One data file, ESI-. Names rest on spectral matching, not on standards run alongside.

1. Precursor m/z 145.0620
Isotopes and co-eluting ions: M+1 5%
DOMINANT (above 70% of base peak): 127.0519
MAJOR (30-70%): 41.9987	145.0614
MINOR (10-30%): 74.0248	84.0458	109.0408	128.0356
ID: [M-H]- of Glutamine (C5H10N2O3); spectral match. NC(=O)CCC(N)C(=O)O Alternative with the same formula: Ala-gly (CC(N)C(=O)NCC(=O)O). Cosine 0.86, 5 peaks. RT 9.8 min. Collision energy 77.
Peaks: 74.0248: C2H4NO2- | 84.0458: C4H6NO- | 109.0408: C5H5N2O- | 127.0519: C5H7N2O2- | 128.0356: C5H6NO3- | 145.0614: C5H9N2O3- (precursor)

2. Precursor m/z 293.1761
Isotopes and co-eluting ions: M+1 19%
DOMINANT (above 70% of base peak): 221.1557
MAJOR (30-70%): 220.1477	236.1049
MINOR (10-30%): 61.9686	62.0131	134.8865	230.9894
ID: No annotation. RT 9.7 min. Collision energy 77.

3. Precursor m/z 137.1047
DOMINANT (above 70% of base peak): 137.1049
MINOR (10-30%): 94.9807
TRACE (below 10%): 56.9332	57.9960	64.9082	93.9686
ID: No annotation. RT 10.0 min. Collision energy 77.

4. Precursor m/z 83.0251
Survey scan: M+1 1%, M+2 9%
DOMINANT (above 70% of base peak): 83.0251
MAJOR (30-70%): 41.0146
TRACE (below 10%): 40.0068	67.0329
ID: Composition C3H3N2O-; not identified further. RT 10.0 min. Collision energy 77.
Ranked candidates for C3H4N2O [M-H]-: 1,2-dihydropyrazol-3-one, O=c1cc[nH][nH]1, p=0.19 | 1,3-Dihydroimidazol-2-one, O=c1[nH]cc[nH]1, p=0.06 | Cyanoacetamide, N#CCC(N)=O, p=0.03 | none of these, p=0.72

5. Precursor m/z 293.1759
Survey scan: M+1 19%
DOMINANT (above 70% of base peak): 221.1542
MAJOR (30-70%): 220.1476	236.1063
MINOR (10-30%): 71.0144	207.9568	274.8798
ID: Not annotated. RT 10.0 min. Collision energy 77.

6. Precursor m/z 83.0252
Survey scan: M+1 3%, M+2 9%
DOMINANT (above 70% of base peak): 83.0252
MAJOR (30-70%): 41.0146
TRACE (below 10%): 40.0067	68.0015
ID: Likely formula C3H4N2O ([M-H]-, ion C3H3N2O-). RT 9.8 min. Collision energy 77.
Peaks: 68.0015: C2N2O-• | 83.0252: C3H3N2O- (precursor)
Ranked candidates for C3H4N2O [M-H]-: N-cyanoacetamide, CC(=O)NC#N, p=0.43 | none of these, p=0.57

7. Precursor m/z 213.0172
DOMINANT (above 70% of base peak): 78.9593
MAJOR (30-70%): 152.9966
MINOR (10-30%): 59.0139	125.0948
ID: Composition C5H10O7P-; not identified further. Class: Glycerophospholipids. RT 9.6 min. Collision energy 77.
Peaks: 59.0139: C2H3O2- | 78.9593: O3P- | 152.9966: C3H6O5P-

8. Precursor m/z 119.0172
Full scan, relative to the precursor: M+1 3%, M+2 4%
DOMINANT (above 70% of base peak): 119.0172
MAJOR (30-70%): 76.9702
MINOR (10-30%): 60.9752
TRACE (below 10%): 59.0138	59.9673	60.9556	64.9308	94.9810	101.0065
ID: Ion formula probably C4H7O2S-. RT 9.5 min. Collision energy 77.
Peaks: 59.0138: C2H3O2- | 60.9752: CHOS- | 76.9702: CHO2S- | 101.0065: C4H5OS- | 119.0172: C4H7O2S- (precursor)

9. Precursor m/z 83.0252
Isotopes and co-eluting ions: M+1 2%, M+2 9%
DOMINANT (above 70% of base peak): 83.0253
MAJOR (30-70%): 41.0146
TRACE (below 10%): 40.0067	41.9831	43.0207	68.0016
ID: Likely formula C3H4N2O ([M-H]-, ion C3H3N2O-). RT 9.7 min. Collision energy 77.
Peaks: 68.0016: C2N2O-• | 83.0253: C3H3N2O- (precursor)
Ranked candidates for C3H4N2O [M-H]-: N-cyanoacetamide, CC(=O)NC#N, p=0.43 | none of these, p=0.57

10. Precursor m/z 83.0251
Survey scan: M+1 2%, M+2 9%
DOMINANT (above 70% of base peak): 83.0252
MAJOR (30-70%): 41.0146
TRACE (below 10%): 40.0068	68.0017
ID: Likely formula C3H4N2O ([M-H]-, ion C3H3N2O-). RT 9.9 min. Collision energy 77.
Ranked candidates for C3H4N2O [M-H]-: N-cyanoacetamide, CC(=O)NC#N, p=0.43 | none of these, p=0.57

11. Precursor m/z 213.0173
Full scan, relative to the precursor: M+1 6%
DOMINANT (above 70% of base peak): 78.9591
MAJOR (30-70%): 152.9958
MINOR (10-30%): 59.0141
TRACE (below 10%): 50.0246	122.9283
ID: Composition C5H10O7P-; not identified further. RT 9.5 min. Collision energy 77.
Peaks: 59.0141: C2H3O2- | 78.9591: O3P- | 152.9958: C3H6O5P-

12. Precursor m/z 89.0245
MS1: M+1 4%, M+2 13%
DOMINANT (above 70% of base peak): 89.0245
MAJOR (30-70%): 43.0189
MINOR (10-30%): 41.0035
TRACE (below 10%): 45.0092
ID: Composition C3H5O3-; not identified further. RT 9.8 min. Collision energy 77.
Peaks: 41.0035: C2HO- | 43.0189: C2H3O- | 89.0245: C3H5O3- (precursor)

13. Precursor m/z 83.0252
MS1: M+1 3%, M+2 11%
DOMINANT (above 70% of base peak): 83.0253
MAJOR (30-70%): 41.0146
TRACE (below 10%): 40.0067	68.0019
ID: Likely formula C3H4N2O ([M-H]-, ion C3H3N2O-). RT 9.6 min. Collision energy 77.
Peaks: 68.0019: C2N2O-• | 83.0253: C3H3N2O- (precursor)
Ranked candidates for C3H4N2O [M-H]-: N-cyanoacetamide, CC(=O)NC#N, p=0.43 | none of these, p=0.57

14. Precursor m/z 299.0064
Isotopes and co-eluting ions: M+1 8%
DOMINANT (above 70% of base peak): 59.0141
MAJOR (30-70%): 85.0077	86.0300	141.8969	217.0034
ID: Unassigned. RT 9.8 min. Collision energy 77.

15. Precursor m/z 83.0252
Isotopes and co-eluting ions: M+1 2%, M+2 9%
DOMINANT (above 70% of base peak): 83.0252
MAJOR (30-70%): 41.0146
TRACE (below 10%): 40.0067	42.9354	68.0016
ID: Likely formula C3H4N2O ([M-H]-, ion C3H3N2O-). RT 9.7 min. Collision energy 77.
Peaks: 68.0016: C2N2O-• | 83.0252: C3H3N2O- (precursor)
Ranked candidates for C3H4N2O [M-H]-: N-cyanoacetamide, CC(=O)NC#N, p=0.43 | none of these, p=0.57

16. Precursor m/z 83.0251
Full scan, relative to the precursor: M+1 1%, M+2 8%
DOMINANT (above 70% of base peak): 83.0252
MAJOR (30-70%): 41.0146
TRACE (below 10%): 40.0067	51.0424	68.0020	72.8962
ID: Likely formula C3H4N2O ([M-H]-, ion C3H3N2O-). RT 9.9 min. Collision energy 77.
Peaks: 68.0020: C2N2O-• | 83.0252: C3H3N2O- (precursor)
Ranked candidates for C3H4N2O [M-H]-: N-cyanoacetamide, CC(=O)NC#N, p=0.43 | none of these, p=0.57

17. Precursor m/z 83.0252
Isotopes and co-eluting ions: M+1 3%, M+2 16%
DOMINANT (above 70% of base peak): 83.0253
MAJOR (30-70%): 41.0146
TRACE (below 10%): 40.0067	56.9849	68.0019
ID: Likely formula C3H4N2O ([M-H]-, ion C3H3N2O-). RT 9.6 min. Collision energy 77.
Peaks: 68.0019: C2N2O-• | 83.0253: C3H3N2O- (precursor)
Ranked candidates for C3H4N2O [M-H]-: N-cyanoacetamide, CC(=O)NC#N, p=0.43 | none of these, p=0.57

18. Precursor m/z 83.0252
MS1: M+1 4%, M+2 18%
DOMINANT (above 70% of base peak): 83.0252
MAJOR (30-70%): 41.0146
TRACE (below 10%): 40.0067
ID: Likely formula C3H4N2O ([M-H]-, ion C3H3N2O-). RT 9.5 min. Collision energy 77.
Ranked candidates for C3H4N2O [M-H]-: N-cyanoacetamide, CC(=O)NC#N, p=0.45 | none of these, p=0.55

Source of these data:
Organism or sample type: Escherichia coli
MS platform: Thermo Orbitrap Exploris 240
Preparation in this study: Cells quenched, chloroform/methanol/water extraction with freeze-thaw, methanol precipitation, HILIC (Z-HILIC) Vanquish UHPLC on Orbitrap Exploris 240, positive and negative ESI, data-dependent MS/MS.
This injection: dose: 4x MIC; strain: clinical isolate; material: bacterial cell pellet; time: 0 h
Study: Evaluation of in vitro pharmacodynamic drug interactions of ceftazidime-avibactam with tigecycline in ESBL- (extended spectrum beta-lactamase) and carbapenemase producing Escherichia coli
